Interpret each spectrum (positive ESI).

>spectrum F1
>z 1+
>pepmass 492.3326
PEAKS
87.0444 / 25 (C4H7O2+)
131.0855 / 24 (C10H11+)
173.1322 / 100 (C13H17+)
185.1321 / 14 (C14H17+)
255.2090 / 19
327.2306 / 26
Result: Ion C28H46NO6+, likely [M+NH4]+ of C28H42O6; structure open. RT = 7.8 min.
Candidates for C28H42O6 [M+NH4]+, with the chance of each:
  CC(=O)OCCOCCOCCOC(=O)C1(C)CCCC2(C)c3ccc(C(C)C)cc3CCC12 (in silico), p=0.21
  not listed, p=0.79

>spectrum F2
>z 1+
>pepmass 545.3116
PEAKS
71.0497 / 8 (C4H7O+)
83.0496 / 22 (C5H7O+)
101.0600 / 6 (C5H9O2+)
107.0493 / 71 (C7H7O+)
147.0802 / 15 (C10H11O+)
149.0595 / 23 (C9H9O2+)
159.0803 / 7 (C11H11O+)
161.0804 / 7 (C7H13O4+)
163.1115 / 100 (C11H15O+)
205.1220 / 4 (C13H17O2+)
267.1221 / 63 (C14H19O5+)
323.1844 / 45 (C18H27O5+)
415.1741 / 21 (C23H27O7+)
471.2376 / 10 (C27H35O7+ (loss of C4H10O))
527.2991 / 11 (C31H43O7+ (loss of H2O))
Result: Composition C31H45O8+; not identified further. Likely class: Benzene and substituted derivatives. RT = 8.0 min

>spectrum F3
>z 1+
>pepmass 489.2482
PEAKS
71.0497 / 9 (C4H7O+)
83.0495 / 18 (C5H7O+)
101.0600 / 4 (C5H9O2+)
107.0493 / 100 (C7H7O+)
147.0802 / 7 (C10H11O+)
149.0597 / 11 (C9H9O2+)
159.0804 / 6 (C11H11O+)
163.1116 / 39 (C11H15O+)
267.1221 / 63 (C14H19O5+)
323.1844 / 13 (C18H27O5+)
415.1741 / 18 (C23H27O7+ (loss of C4H10O))
471.2370 / 12 (C27H35O7+ (loss of H2O))
Result: Composition C27H37O8+; not identified further. RT = 8.1 min

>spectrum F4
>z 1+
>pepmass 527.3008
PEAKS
83.0496 / 12 (C5H7O+)
107.0493 / 4 (C7H7O+)
147.0803 / 23 (C10H11O+)
149.0595 / 11 (C9H9O2+)
163.1116 / 100 (C11H15O+)
527.3000 / 46 (C31H43O7+ precursor)
Result: Composition C31H43O7+; not identified further. This ion alone may not settle the call. RT = 8.1 min

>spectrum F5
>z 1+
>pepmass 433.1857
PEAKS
71.0497 / 6 (C4H7O+)
83.0496 / 14 (C5H7O+)
107.0494 / 100 (C7H7O+)
267.1221 / 46 (C14H19O5+)
415.1742 / 13 (C23H27O7+ (loss of H2O))
Result: Composition C23H29O8+; not identified further. RT = 8.1 min

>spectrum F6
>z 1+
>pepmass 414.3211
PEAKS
55.0185 / 22 (C3H3O+)
57.0707 / 12 (C4H9+)
71.0861 / 15 (C5H11+)
84.0448 / 28 (C4H6NO+)
100.0395 / 29 (C4H6NO2+)
102.0553 / 82 (C4H8NO2+)
154.0501 / 15 (C7H8NO3+)
162.0758 / 6 (C6H12NO4+)
172.0603 / 100 (C7H10NO4+)
190.0709 / 43 (C7H12NO5+)
214.1796 / 6 (C12H24NO2+)
284.1857 / 38 (C15H26NO4+)
302.1959 / 5 (C15H28NO5+)
414.3259 / 23 (C23H44NO5+ precursor)
Result: Ion C23H44NO5+, likely [M+H]+ of C23H43NO5; structure open. RT = 8.1 min

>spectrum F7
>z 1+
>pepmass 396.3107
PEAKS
57.0706 / 25 (C4H9+)
69.0703 / 4 (C5H9+)
71.0862 / 24 (C5H11+)
95.0858 / 19 (C7H11+)
99.0440 / 6 (C5H7O2+)
109.1012 / 20 (C8H13+)
110.1511 / 4
119.0858 / 6 (C9H11+)
121.1014 / 8 (C9H13+)
134.0962 / 9 (C9H12N+)
136.1120 / 100 (C9H14N+)
137.0960 / 7 (C9H13O+)
150.0910 / 28 (C9H12NO+)
155.1065 / 7 (C9H15O2+)
164.1068 / 23 (C10H14NO+)
168.1014 / 30 (C9H14NO2+)
182.1172 / 34 (C10H16NO2+)
200.1270 / 8
210.1124 / 92 (C11H16NO3+)
228.1225 / 71 (C11H18NO4+)
266.1746 / 8 (C15H24NO3+)
Result: Composition C23H42NO4+; not identified further. Likely class: Fatty Acyls. RT = 8.2 min

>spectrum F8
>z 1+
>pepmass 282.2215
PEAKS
55.0549 / 3 (C4H7+)
57.0706 / 6 (C4H9+)
69.0704 / 6 (C5H9+)
134.0964 / 49 (C9H12N+)
210.1286 / 3 (C15H16N+ (loss of C5H12))
211.1355 / 5 (C15H17N+•)
247.2415 / 3
282.2211 / 100 (C20H28N+ precursor)
Result: Composition C20H28N+; not identified further. RT = 8.2 min.
Candidates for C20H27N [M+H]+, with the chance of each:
  DBDPA, CC(C)(C)c1ccc(Nc2ccc(C(C)(C)C)cc2)cc1, p=0.10
  N-phenyl-4-(2,4,4-trimethylpentan-2-yl)aniline, CC(C)(C)CC(C)(C)c1ccc(Nc2ccccc2)cc1, p=0.05
  not listed, p=0.85

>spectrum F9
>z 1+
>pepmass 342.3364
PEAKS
57.0706 / 8 (C4H9+)
58.0658 / 100 (C3H8N+)
71.0859 / 7 (C5H11+)
76.0762 / 89 (C3H10NO+)
324.3253 / 14 (C21H42NO+ (loss of H2O))
325.3094 / 4 (C21H41O2+ (loss of NH3))
342.3360 / 35 (C21H44NO2+ precursor)
Result: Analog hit: Lauric isopropanolamide | CCCCCCCCCCCC(=O)NCC(C)O | [M+H]+ | delta +84.0939 | +C6H12. 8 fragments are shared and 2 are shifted. Likely C21H43NO2, observed as [M+H]+. Most simply C6H12 more (longer chain), position undetermined. RT = 8.3 min

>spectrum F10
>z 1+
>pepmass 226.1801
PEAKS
55.0549 / 21 (C4H7+)
67.0548 / 50 (C5H7+)
69.0705 / 21 (C5H9+)
79.0547 / 30 (C6H7+)
81.0703 / 100 (C6H9+)
83.0858 / 22 (C6H11+)
91.0545 / 21 (C7H7+)
93.0702 / 41 (C7H9+)
95.0858 / 66 (C7H11+)
107.0856 / 47 (C8H11+)
114.9567 / 13
116.9722 / 25
117.9800 / 15
121.1011 / 21 (C9H13+)
131.0852 / 34 (C10H11+ (loss of C3H13NO2))
149.1324 / 17 (C11H17+ (loss of C2H7NO2))
161.9693 / 28
163.1478 / 25 (C12H19+ (loss of CH5NO2))
173.1323 / 59 (C13H17+ (loss of 2 H2O + NH3))
191.1431 / 19 (C13H19O+ (loss of H2O + NH3))
209.1533 / 24 (C13H21O2+ (loss of NH3))
226.1801 / 41 (C13H24NO2+ precursor)
Result: Composition C13H24NO2+; not identified further. RT = 8.3 min

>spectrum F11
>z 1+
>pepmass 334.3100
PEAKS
55.0549 / 18 (C4H7+)
67.0548 / 79 (C5H7+)
69.0704 / 7 (C5H9+)
79.0547 / 18 (C6H7+)
81.0703 / 100 (C6H9+)
83.0861 / 7 (C6H11+)
91.0548 / 5 (C7H7+)
93.0703 / 22 (C7H9+)
95.0858 / 96 (C7H11+)
97.1015 / 6 (C7H13+)
105.0698 / 5 (C8H9+)
107.0859 / 16 (C8H11+)
109.1014 / 56 (C8H13+)
121.1012 / 18 (C9H13+)
123.1169 / 26 (C9H15+)
135.1165 / 20 (C10H15+)
137.1327 / 14 (C10H17+)
149.1324 / 11 (C11H17+)
163.1474 / 6
299.2724 / 5
317.2829 / 49
334.3097 / 50 (C22H40NO+ precursor)
Result: Composition C22H40NO+; not identified further. Likely class: Fatty Acyls. RT = 8.3 min

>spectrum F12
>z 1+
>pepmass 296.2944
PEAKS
50.9521 / 2
56.8915 / 2
57.0706 / 14 (C4H9+)
58.0658 / 37 (C3H8N+)
65.9009 / 2
68.9499 / 2
69.0704 / 3 (C5H9+)
71.0862 / 5 (C5H11+)
95.0857 / 2 (C7H11+)
160.8165 / 2
172.2183 / 2
287.3502 / 2
296.2940 / 100 (C19H38NO+ precursor)
Result: Composition C19H38NO+; not identified further. RT = 8.4 min

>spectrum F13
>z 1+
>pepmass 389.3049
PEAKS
57.0706 / 59 (C4H9+)
71.0861 / 44 (C5H11+)
179.1066 / 12 (C11H15O2+)
203.1431 / 8 (C14H19O+)
219.1740 / 86 (C15H23O+)
233.1898 / 10 (C16H25O+)
235.1689 / 63 (C15H23O2+)
277.1792 / 9 (C17H25O3+)
347.2938 / 14 (C23H39O2+ (loss of C2H2O))
389.3040 / 100 (C25H41O3+ precursor)
Result: Composition C25H41O3+; not identified further. RT = 8.4 min

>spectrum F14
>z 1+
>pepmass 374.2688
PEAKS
203.1299 / 4
206.0807 / 7 (C11H12NO3+)
246.1118 / 6 (C14H16NO3+)
247.1199 / 15 (C14H17NO3+•)
262.1434 / 62 (C15H20NO3+)
374.2680 / 100 (C23H36NO3+ precursor)
Result: Best ion formula, uncertain: C23H36NO3+. RT = 8.5 min

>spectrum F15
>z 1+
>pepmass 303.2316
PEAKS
57.0706 / 15 (C4H9+)
71.0860 / 6 (C5H11+)
75.1032 / 5
91.0547 / 24 (C7H7+)
104.0262 / 5
117.0703 / 6 (C9H9+)
119.0346 / 5
131.0855 / 100 (C10H11+)
145.1008 / 14 (C11H13+)
173.0956 / 55 (C12H13O+)
191.1060 / 42 (C12H15O2+)
256.9792 / 6
Result: Composition C20H31O2+; not identified further. RT = 8.5 min

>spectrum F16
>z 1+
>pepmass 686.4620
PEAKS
59.0498 / 7 (C3H7O+)
83.0496 / 29 (C5H7O+)
107.0493 / 76 (C7H7O+)
147.0802 / 5 (C10H11O+)
149.0596 / 28 (C9H9O2+)
159.0800 / 7 (C11H11O+)
163.1116 / 40 (C11H15O+)
173.0807 / 6 (C8H13O4+)
203.1426 / 7 (C14H19O+)
205.1220 / 11 (C13H17O2+)
219.1742 / 52 (C15H23O+)
279.1222 / 79 (C15H19O5+)
335.1845 / 12 (C19H27O5+)
415.1754 / 6 (C23H27O7+)
445.1852 / 100 (C24H29O8+)
501.2469 / 9 (C28H37O8+)
Result: Ion C40H64NO8+, likely [M+NH4]+ of C40H60O8; structure open. Likely class: Benzene and substituted derivatives. RT = 8.8 min.
Candidates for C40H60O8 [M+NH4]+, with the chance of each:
  CC(C)(C)c1cc(CCC(=O)OCC2(COC(=O)CCc3cc(C(C)(C)C)c(O)c(C(C)(C)C)c3)COCOC2)cc(C(C)(C)C)c1O (in silico), p=0.19
  CC(COC=O)(COC(=O)CCc1cc(C(C)(C)C)c(O)c(C(C)(C)C)c1)COC(=O)CCc1cc(C(C)(C)C)c(O)c(C(C)(C)C)c1, p=0.05
  not listed, p=0.76

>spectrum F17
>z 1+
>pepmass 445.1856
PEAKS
83.0496 / 19 (C5H7O+)
107.0493 / 100 (C7H7O+)
121.0648 / 5 (C8H9O+)
279.1222 / 37 (C15H19O5+)
415.1746 / 6 (C23H27O7+ (loss of CH2O))
Result: Best ion formula, uncertain: C24H29O8+. Co-elutes with F16, which gives this ion as a fragment: possibly formed in the source. RT = 8.8 min

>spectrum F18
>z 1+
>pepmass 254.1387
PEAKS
79.0547 / 5 (C6H7+)
85.0288 / 16 (C4H5O2+)
89.0213 / 4
93.0701 / 6 (C7H9+)
107.0493 / 19 (C7H7O+)
107.0603 / 7
121.0649 / 9 (C8H9O+)
121.1017 / 6 (C9H13+)
145.1020 / 7 (C11H13+)
162.1147 / 4
162.1277 / 28 (C11H16N+ (loss of C2H4O4))
163.1117 / 29 (C11H15O+ (loss of C2H5NO3))
180.1383 / 18 (C11H18NO+ (loss of C2H2O3))
182.0370 / 5
190.1230 / 22 (C12H16NO+ (loss of CH2O2 + H2O))
208.1336 / 34 (C12H18NO2+ (loss of CH2O2))
213.1120 / 4 (C11H17O4+ (loss of C2H3N))
236.1282 / 11 (C13H18NO3+ (loss of H2O))
242.8552 / 4
251.9418 / 5
254.1392 / 100 (C13H20NO4+ precursor)
Result: Composition C13H20NO4+; not identified further. RT = 9.1 min

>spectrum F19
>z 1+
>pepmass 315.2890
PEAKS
57.0706 / 44 (C4H9+)
71.0861 / 53 (C5H11+)
73.0289 / 100 (C3H5O2+)
91.0394 / 59 (C3H7O3+)
Result: Ion C19H39O3+, likely [M+H]+ of C19H38O3; structure open. RT = 9.1 min.
Candidates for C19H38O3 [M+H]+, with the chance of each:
  hexadecyl 3-hydroxypropanoate, CCCCCCCCCCCCCCCCOC(=O)CCO, p=0.21
  hexadecyl 2-hydroxypropanoate, CCCCCCCCCCCCCCCCOC(=O)C(C)O, p=0.06
  not listed, p=0.73

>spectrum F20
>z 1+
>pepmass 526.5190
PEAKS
57.0706 / 16 (C4H9+)
70.0656 / 11
71.0861 / 9 (C5H11+)
85.1014 / 3 (C6H13+)
88.0760 / 20
95.0859 / 2 (C7H11+)
102.0915 / 14
255.2317 / 2 (C16H31O2+)
270.2785 / 40 (C17H36NO+)
283.2627 / 49 (C18H35O2+)
526.5189 / 100 (C33H68NO3+ precursor)
Result: Composition C33H68NO3+; not identified further. RT = 9.1 min

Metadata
MS platform: Q Exactive Plus
Run type: blank
Method: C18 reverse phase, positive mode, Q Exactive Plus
Project: Universtiy of Oklahoma USA soils 2019
